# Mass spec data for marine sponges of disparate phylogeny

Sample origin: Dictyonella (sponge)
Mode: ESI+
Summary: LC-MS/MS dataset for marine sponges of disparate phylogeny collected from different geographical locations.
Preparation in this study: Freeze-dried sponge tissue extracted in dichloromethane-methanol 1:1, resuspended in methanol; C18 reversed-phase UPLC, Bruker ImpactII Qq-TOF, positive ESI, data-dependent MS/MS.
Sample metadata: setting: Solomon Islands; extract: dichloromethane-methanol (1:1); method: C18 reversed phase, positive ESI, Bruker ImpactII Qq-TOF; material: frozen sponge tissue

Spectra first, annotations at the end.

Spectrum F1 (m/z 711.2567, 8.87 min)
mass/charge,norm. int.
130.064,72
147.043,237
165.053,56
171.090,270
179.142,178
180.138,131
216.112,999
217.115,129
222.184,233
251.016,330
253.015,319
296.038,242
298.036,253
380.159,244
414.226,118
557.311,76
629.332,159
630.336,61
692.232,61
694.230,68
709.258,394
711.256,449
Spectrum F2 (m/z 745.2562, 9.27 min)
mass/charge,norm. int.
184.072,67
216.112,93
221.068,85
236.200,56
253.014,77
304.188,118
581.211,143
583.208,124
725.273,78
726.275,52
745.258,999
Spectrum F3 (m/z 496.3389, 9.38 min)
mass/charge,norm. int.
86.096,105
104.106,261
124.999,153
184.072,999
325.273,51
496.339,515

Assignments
F1 (711.2567): No confident match or formula.
F2 (745.2562): Unassigned.
F3 (496.3389): lysophosphatidylcholine; LPC 16:0; C24H50NO7P; [M+H]+.
Peak formulas, by exact mass: m/z 86.096 C5H12N+ | m/z 104.106 C5H14NO+ | m/z 124.999 C2H6O4P+ | m/z 325.273 C20H37O3+ (C4H14NO4P lost) | m/z 496.339 precursor
